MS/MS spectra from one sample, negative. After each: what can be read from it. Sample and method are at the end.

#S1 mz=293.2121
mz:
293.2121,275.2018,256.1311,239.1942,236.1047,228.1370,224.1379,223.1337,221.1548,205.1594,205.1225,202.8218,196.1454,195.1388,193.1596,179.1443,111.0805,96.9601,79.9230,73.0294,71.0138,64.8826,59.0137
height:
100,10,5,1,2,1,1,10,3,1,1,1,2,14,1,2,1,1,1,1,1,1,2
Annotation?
Composition C18H29O3-; not identified further. Likely class: Fatty Acyls. (p = 1.00). Collision energy 27.5.
Peaks:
- 59.0137: C2H3O2-
- 71.0138: C3H3O2-
- 73.0294: C3H5O2-
- 179.1443: C12H19O- (loss of C6H10O2)
- 193.1596: C13H21O- (loss of C5H8O2)
- 195.1388: C12H19O2- (loss of C6H10O)
- 221.1548: C14H21O2- (loss of C4H8O)
- 275.2018: C18H27O2- (loss of H2O)
- 293.2121: C18H29O3- (precursor)

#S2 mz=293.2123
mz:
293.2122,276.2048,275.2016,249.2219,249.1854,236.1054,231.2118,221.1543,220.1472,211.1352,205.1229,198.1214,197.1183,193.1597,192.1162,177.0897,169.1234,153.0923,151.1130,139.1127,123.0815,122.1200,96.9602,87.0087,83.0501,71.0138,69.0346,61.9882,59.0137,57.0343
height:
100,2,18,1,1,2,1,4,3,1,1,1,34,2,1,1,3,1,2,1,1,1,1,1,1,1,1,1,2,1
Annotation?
Composition C18H29O3-; not identified further. Likely class: Fatty Acyls. (p = 1.00). Collision energy 27.5.
Peaks:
- 59.0137: C2H3O2-
- 139.1127: C9H15O- (loss of C9H14O2)
- 151.1130: C10H15O- (loss of C8H14O2)
- 169.1234: C10H17O2- (loss of C8H12O)
- 193.1597: C13H21O- (loss of C5H8O2)
- 197.1183: C11H17O3- (loss of C7H12)
- 275.2016: C18H27O2- (loss of H2O)
- 293.2122: C18H29O3- (precursor)

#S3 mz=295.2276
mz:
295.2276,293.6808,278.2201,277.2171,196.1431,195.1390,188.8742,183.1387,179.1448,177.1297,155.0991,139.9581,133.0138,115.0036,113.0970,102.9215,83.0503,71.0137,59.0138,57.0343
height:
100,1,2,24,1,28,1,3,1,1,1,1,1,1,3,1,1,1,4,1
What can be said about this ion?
Composition C18H31O3-; not identified further. Likely class: Fatty Acyls. (p = 1.00). Collision energy 27.5.
Peaks:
- 59.0138: C2H3O2-
- 71.0137: C3H3O2-
- 113.0970: C7H13O- (loss of C11H18O2)
- 179.1448: C12H19O- (loss of C6H12O2)
- 183.1387: C11H19O2- (loss of C7H12O)
- 195.1390: C12H19O2- (loss of C6H12O)
- 295.2276: C18H31O3- (precursor)

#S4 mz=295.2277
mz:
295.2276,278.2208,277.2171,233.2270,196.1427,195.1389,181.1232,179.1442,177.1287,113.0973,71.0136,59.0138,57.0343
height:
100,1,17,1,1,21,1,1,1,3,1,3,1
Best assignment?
Composition C18H31O3-; not identified further. Likely class: Fatty Acyls. (p = 1.00). Collision energy 27.5.
Peaks:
- 57.0343: C3H5O-
- 59.0138: C2H3O2-
- 113.0973: C7H13O- (loss of C11H18O2)
- 179.1442: C12H19O- (loss of C6H12O2)
- 195.1389: C12H19O2- (loss of C6H12O)
- 295.2276: C18H31O3- (precursor)

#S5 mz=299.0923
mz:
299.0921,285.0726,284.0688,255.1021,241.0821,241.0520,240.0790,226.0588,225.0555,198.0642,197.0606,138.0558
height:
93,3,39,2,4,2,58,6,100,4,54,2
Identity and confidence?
Composition C17H15O5-; not identified further. (p = 0.99). Collision energy 27.5.
Peaks:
- 197.0606: C13H9O2- (loss of C4H6O3)
- 225.0555: C14H9O3- (loss of C3H6O2)
- 240.0790: C15H12O3-•
- 299.0921: C17H15O5- (precursor)

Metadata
Species named by the depositors: Bletilla striata
Acquired on: Q Exactive
Title: Reference metabolome of Bletilla striata, several tissues, redundant spectra removed
